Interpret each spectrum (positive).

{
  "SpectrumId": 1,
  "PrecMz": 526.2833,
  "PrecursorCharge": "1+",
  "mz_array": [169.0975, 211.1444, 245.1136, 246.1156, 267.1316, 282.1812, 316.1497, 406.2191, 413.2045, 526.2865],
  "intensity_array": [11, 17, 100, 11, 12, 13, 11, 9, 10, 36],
  "ion": ["C8H13N2O2+", "", "", "", "C13H19N2O4+", "", "", "", "", "precursor"]
}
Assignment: Likely formula C24H39N5O8 ([M+H]+, ion C24H40N5O8+). Likely class: Polypeptides. Estimated probability 0.92. It comes off at 218 s.

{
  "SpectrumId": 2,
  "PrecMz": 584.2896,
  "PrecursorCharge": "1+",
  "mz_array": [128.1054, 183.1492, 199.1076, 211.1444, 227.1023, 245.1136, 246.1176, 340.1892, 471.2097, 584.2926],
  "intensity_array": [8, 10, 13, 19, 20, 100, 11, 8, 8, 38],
  "ion": ["C7H14NO+", "C10H19N2O+", "C9H15N2O3+", "", "C10H15N2O4+", "", "", "C21H26NO3+", "", "precursor"]
}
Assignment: Likely formula C26H41N5O10 ([M+H]+, ion C26H42N5O10+). Estimated probability 0.97. It comes off at 225 s.
Ranked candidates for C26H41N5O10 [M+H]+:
- 0.10 CCC(C)C(N)C(=O)N1CCCC1C(=O)NC(CCC(=O)O)C(=O)N1CCCC1C(=O)NC(CCC(=O)O)C(=O)O (in silico)
- 0.04 CC(C)CC(N)C(=O)N1CCCC1C(=O)NC(CCC(=O)O)C(=O)N1CCCC1C(=O)NC(CCC(=O)O)C(=O)O (in silico)
- 0.86 none of these

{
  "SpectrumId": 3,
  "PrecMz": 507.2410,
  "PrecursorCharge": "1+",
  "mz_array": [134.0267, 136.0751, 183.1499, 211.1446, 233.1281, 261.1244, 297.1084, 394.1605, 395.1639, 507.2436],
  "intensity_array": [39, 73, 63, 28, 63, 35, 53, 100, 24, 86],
  "ion": ["", "C8H10NO+", "C10H19N2O+", "", "C13H17N2O2+", "", "", "", "", "precursor"]
}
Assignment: Likely formula C24H34N4O8 ([M+H]+, ion C24H35N4O8+). Estimated probability 0.95. It comes off at 240 s.
Ranked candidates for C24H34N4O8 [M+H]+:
- 0.08 CC(C)CC(N)C(=O)N1CCCC1C(=O)NC(Cc1ccc(O)cc1)C(=O)NC(CC(=O)O)C(=O)O (in silico)
- 0.05 CCC(C)C(N)C(=O)N1CCCC1C(=O)NC(Cc1ccc(O)cc1)C(=O)NC(CC(=O)O)C(=O)O (in silico)
- 0.87 none of these

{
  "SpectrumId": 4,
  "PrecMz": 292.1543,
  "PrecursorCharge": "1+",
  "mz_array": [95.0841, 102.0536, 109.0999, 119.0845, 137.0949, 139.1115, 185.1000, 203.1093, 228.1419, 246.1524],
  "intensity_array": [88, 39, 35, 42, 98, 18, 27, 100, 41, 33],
  "ion": ["C7H11+", "C4H8NO2+", "C8H13+", "C9H11+", "C9H13O+", "C9H15O+", "C10H17OS+", "C10H19O2S+ (C3H7NO2 lost)", "C12H22NOS+ (CH2O2 + H2O lost)", "C12H24NO2S+ (CH2O2 lost)"]
}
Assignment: Likely formula C13H25NO4S ([M+H]+, ion C13H26NO4S+). Likely class: Carboxylic acids and derivatives. Estimated probability 0.98. It comes off at 323 s.
Ranked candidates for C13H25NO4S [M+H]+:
- 0.18 NC(CCSCCCCCCCCC(=O)O)C(=O)O (in silico)
- 0.82 none of these

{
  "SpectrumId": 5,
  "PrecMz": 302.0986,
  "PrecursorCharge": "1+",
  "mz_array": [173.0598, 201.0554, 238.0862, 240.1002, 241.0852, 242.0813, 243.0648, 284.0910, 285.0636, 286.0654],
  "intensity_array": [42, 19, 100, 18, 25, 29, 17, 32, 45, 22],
  "ion": ["C11H9O2+", "", "C15H12NO2+ (CH2O2 + H2O lost)", "C15H14NO2+ (CH2O3 lost)", "C15H13O3+ (CH3NO2 lost)", "C14H12NO3+ (C2H4O2 lost)", "C14H11O4+ (C2H5NO lost)", "C16H14NO4+ (H2O lost)", "", ""]
}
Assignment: Formula C16H15NO5 ([M+H]+), rings plus double bonds: 10. No structure assigned. It comes off at 358 s.

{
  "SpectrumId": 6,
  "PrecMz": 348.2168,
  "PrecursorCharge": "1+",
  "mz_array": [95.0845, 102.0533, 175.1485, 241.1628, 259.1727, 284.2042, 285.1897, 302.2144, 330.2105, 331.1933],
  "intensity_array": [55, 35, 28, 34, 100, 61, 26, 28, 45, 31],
  "ion": ["C7H11+", "C4H8NO2+", "", "C14H25OS+", "C14H27O2S+ (C3H7NO2 lost)", "C16H30NOS+ (CH2O2 + H2O lost)", "C16H29O2S+ (CH5NO2 lost)", "C16H32NO2S+ (CH2O2 lost)", "C17H32NO3S+ (H2O lost)", "C17H31O4S+ (NH3 lost)"]
}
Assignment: Likely formula C17H33NO4S ([M+H]+, ion C17H34NO4S+). Likely class: Carboxylic acids and derivatives. Estimated probability 0.93. It comes off at 437 s.
Ranked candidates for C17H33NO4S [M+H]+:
- 0.20 NC(CCSCCCCCCCCCCCCC(=O)O)C(=O)O (in silico)
- 0.80 none of these

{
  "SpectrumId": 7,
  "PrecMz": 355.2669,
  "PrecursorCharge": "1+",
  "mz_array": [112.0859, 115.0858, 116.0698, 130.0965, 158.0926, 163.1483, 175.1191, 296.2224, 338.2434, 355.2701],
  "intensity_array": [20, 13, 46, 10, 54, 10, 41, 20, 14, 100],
  "ion": ["C5H10N3+", "C5H11N2O+", "C5H10NO2+", "C5H12N3O+", "C6H12N3O2+", "C12H19+", "C6H15N4O2+", "C17H30NO3+ (CH5N3 lost)", "C18H32N3O3+ (NH3 lost)", "precursor"]
}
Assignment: Likely formula C18H34N4O3 ([M+H]+, ion C18H35N4O3+). Estimated probability 0.98. It comes off at 452 s.

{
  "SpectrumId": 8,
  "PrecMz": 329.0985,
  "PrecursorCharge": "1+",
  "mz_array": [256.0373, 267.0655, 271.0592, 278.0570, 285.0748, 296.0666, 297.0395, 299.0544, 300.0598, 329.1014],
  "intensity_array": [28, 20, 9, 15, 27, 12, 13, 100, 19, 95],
  "ion": ["", "C16H11O4+ (C2H6O2 lost)", "C15H11O5+ (C3H6O lost)", "", "C16H13O5+ (C2H4O lost)", "", "", "C16H11O6+ (C2H6 lost)", "", "precursor"]
}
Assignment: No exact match. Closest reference: Kanakugiol, COc1c(O)c(C(=O)C=Cc2ccccc2)c(OC)c(OC)c1OC ([M+H-H2O]+ 327.1227), shifted by +1.9793 (+O -CH2). (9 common, 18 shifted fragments) Ion formula C18H17O6+. The formula is firmer than the structure. It comes off at 463 s.

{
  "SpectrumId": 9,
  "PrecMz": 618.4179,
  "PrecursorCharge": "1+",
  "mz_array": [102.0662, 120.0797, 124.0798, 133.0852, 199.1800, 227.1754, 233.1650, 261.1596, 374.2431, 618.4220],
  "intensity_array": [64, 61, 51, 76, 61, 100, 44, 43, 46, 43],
  "ion": ["C3H8N3O+", "C8H10N+", "", "", "C11H23N2O+", "", "C14H21N2O+", "", "C21H32N3O3+", "precursor"]
}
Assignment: Likely formula C33H55N5O6 ([M+H]+, ion C33H56N5O6+). Estimated probability 0.98. It comes off at 491 s.

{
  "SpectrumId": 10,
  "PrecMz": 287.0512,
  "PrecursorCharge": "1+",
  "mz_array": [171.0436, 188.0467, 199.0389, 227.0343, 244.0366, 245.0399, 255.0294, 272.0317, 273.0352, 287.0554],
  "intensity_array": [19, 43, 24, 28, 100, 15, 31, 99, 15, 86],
  "ion": ["C11H7O2+", "", "C12H7O3+ (C3H4O3 lost)", "C13H7O4+ (C2H4O2 lost)", "", "", "", "", "", "precursor"]
}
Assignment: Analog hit: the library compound | COc1cc(O)cc2oc3cc(O)ccc3c(=O)c12 | [M+H]+ | delta +27.9949 | +CO. 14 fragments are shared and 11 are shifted. Ion C15H11O6+, neutral C15H10O6. The formula is firmer than the structure. It comes off at 496 s.

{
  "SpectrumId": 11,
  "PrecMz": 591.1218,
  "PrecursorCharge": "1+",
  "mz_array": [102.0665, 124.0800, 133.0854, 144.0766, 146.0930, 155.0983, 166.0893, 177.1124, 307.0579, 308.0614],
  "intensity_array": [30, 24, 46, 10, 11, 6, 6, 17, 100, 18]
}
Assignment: The ion is C32H24NaO10+. Estimated probability 0.92. It comes off at 511 s.

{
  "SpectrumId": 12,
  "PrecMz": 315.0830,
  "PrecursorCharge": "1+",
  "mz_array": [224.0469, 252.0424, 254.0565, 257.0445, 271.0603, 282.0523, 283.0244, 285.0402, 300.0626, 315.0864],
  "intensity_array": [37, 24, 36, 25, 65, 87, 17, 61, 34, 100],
  "ion": ["", "", "", "C14H9O5+ (C3H6O lost)", "C15H11O5+ (C2H4O lost)", "", "", "C15H9O6+ (C2H6 lost)", "", "precursor"]
}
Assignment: Likely formula C17H14O6 ([M+H]+, ion C17H15O6+). Estimated probability 0.81. It comes off at 539 s.

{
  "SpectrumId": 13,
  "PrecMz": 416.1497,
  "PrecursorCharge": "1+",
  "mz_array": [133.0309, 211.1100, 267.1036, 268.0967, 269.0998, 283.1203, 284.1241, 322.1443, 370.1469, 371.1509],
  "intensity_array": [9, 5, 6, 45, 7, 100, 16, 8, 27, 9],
  "ion": ["C5H9O2S+", "C15H15O+", "C14H19O3S+", "", "", "", "", "", "C21H24NO3S+ (CH2O2 lost)", ""]
}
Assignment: Likely formula C22H25NO5S ([M+H]+, ion C22H26NO5S+). Likely class: Carboxylic acids and derivatives. Estimated probability 0.94. It comes off at 608 s.

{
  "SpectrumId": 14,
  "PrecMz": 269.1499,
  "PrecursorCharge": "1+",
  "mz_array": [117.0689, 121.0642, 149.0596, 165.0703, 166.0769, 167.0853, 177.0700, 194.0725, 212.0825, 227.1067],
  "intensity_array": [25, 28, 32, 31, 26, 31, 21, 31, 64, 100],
  "ion": ["C9H9+", "C8H9O+", "C9H9O2+", "C13H9+", "", "C13H11+", "", "", "", "C15H15O2+ (C3H6 lost)"]
}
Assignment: C18H21O2+ fits the precursor and fragments; [M+H]+ of C18H20O2. Structure not assigned. It comes off at 638 s.

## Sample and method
Species: Photorhabdus or Xenorhabdus
Mass spectrometer: impact
Preparation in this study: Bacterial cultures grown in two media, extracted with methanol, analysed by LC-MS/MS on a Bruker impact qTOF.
Sample: material: bacterial culture extract; method: Bruker impact qTOF LC-MS/MS; extract: methanol
Dataset: PhotoXeno Thai screen
Repository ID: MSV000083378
